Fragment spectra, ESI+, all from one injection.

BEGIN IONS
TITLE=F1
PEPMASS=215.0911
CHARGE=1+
197.080 999 C10H13O4+ (H2O lost)
179.070 568 C10H11O3+ (2 H2O lost)
151.075 293 C9H11O2+ (CH2O2 + H2O lost)
137.060 283
172.097 138
109.065 77 C7H9O+ (C3H6O4 lost)
198.084 55
133.065 44 C9H9O+ (CH6O4 lost)
135.044 40
180.073 34
END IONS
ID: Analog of Divaric acid (CCCc1cc(O)cc(O)c1C(=O)O); mass difference +18.0106, +H2O. (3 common, 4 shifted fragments) Ion formula C10H15O5+. The formula is firmer than the structure. Observed at 327 s.

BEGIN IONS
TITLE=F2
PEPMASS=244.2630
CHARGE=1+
244.263 999 C15H34NO+ precursor
62.060 221 C2H8NO+ (C13H26 lost)
57.070 109 C4H9+ (C11H25NO lost)
71.085 84 C5H11+ (C10H23NO lost)
85.101 53 C6H13+ (C9H21NO lost)
69.070 14 C5H9+ (C10H25NO lost)
97.028 8
223.107 7
226.252 6
END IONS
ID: C15H34NO+; most likely C15H33NO as [M+H]+. No structure assigned. Observed at 328 s.
Possible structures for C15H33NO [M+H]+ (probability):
- 2-(tridecan-2-ylamino)ethanol, CCCCCCCCCCCC(C)NCCO (0.16)
- other (0.84)

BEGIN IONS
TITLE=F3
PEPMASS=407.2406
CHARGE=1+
119.085 999 C9H11+
189.163 646 C14H21+
109.101 563 C8H13+
133.101 550 C10H13+
123.044 534 C7H7O2+
329.210 528 C21H29O3+ (C2H6O3 lost)
249.185 501 C16H25O2+ (C7H10O4 lost)
147.117 475 C11H15+
363.215 467 C21H31O5+ (C2H4O lost)
95.085 462 C7H11+
END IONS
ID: C23H35O6+; most likely C23H34O6 as [M+H]+. No structure assigned. Observed at 321 s.

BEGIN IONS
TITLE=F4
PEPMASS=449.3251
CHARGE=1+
289.215 999 C19H29O2+ (C8H16O3 lost)
253.195 732
271.205 487 C19H27O+ (C8H18O4 lost)
449.324 298 C27H45O5+ precursor
431.314 224 C27H43O4+ (H2O lost)
290.219 113
85.065 113 C5H9O+
270.193 109
113.059 106 C6H9O2+
431.203 84
END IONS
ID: Ion formula C27H45O5+; adduct and structure open. Class: Steroids and steroid derivatives. Observed at 324 s.

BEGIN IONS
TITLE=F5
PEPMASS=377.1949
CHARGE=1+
145.101 999 C11H13+
95.085 939 C7H11+
109.101 905 C8H13+
187.148 864 C14H19+ (C7H10O6 lost)
69.070 848 C5H9+
107.085 779 C8H11+
81.070 746 C6H9+
302.185 719
173.132 688 C13H17+
159.116 654 C12H15+
END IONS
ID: Ion formula C21H29O6+; adduct and structure open. Observed at 330 s.

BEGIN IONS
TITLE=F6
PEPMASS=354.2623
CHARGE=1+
336.252 999 C20H34NO3+ (H2O lost)
62.060 439 C2H8NO+
318.242 337 C20H32NO2+ (2 H2O lost)
273.075 174
337.257 118
81.070 101 C6H9+
347.043 96
95.085 84 C7H11+
93.070 69 C7H9+
67.054 61 C5H7+
END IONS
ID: C20H36NO4+; most likely C20H35NO4 as [M+H]+. No structure assigned. Observed at 325 s.

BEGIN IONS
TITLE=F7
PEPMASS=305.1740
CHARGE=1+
287.164 999 C18H23O3+ (H2O lost)
165.054 442 C9H9O3+ (C9H16O lost)
113.060 131 C6H9O2+ (C12H16O2 lost)
288.167 104
232.109 76
231.101 68 C14H15O3+ (C4H10O lost)
139.039 61 C7H7O3+ (C11H18O lost)
205.085 49 C12H13O3+ (C6H12O lost)
133.101 46 C10H13+ (C8H12O4 lost)
209.132 36
END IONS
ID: Ion formula C18H25O4+; adduct and structure open. Observed at 320 s.

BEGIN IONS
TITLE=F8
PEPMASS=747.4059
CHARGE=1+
385.197 999 C21H30NaO5+
245.151 248 C14H22NaO2+
386.201 147
163.036 78 C7H8NaO3+
279.126 36
384.186 35
419.173 31
383.182 29
246.154 24
END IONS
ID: Ion formula C42H60NaO10+; adduct and structure open. Class: Naphthopyrans. Observed at 323 s.

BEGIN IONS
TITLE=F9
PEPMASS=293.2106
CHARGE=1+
163.111 999 C11H15O+ (C7H14O2 lost)
107.049 692 C7H7O+ (C11H22O2 lost)
275.200 611 C18H27O2+ (H2O lost)
69.070 386 C5H9+
257.080 374
293.213 356 C18H29O3+ precursor
95.049 342 C6H7O+ (C12H22O2 lost)
229.195 339 C17H25+ (CH2O2 + H2O lost)
93.070 307 C7H9+
83.085 238 C6H11+
END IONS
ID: Ion formula C18H29O3+; adduct and structure open. Class: Fatty Acyls. Observed at 327 s.

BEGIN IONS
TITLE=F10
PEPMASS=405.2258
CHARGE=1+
387.215 999 C23H31O5+ (H2O lost)
197.044 831 C9H9O5+
405.225 690 C23H33O6+ precursor
109.101 626 C8H13+
147.117 614 C11H15+
187.148 507 C14H19+
145.101 494 C11H13+
119.085 468 C9H11+
327.195 462 C21H27O3+ (C2H6O3 lost)
153.054 458 C8H9O3+
END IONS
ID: Ion formula C23H33O6+; adduct and structure open. Observed at 329 s.

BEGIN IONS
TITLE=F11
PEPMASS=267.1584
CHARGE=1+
137.059 999 C8H9O2+ (C7H14O2 lost)
267.157 362 C15H23O4+ precursor
249.148 350 C15H21O3+ (H2O lost)
107.085 132 C8H11+ (C7H12O4 lost)
203.143 107 C14H19O+ (CH2O2 + H2O lost)
111.044 103 C6H7O2+ (C9H16O2 lost)
213.127 81 C15H17O+ (3 H2O lost)
185.132 79 C14H17+ (CH6O4 lost)
231.138 70 C15H19O2+ (2 H2O lost)
221.153 69 C14H21O2+ (CH2O2 lost)
END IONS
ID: Ion formula C15H23O4+; adduct and structure open. Observed at 326 s.

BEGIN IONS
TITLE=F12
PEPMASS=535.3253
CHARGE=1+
517.315 999 C30H45O7+ (H2O lost)
283.241 928 C21H31+
113.059 881 C6H9O2+
85.065 757 C5H9O+
253.195 670 C19H25+
535.326 512 C30H47O8+ precursor
413.304 478 C27H41O3+ (C3H6O5 lost)
271.205 426 C19H27O+
459.273 424 C27H39O6+ (C3H8O2 lost)
95.049 340 C6H7O+
END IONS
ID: Ion formula C30H47O8+; adduct and structure open. Class: Steroids and steroid derivatives. Observed at 325 s.

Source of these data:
Source: Alternaria
MS platform: Q Exactive
Extract: ethyl acetate
Method: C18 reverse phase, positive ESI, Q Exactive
Time: 3 weeks
Material: fungal culture extract
Project: Chemical and Genetic Fungal Diversity
Keywords: LCMS, ALTERNARIA
Repository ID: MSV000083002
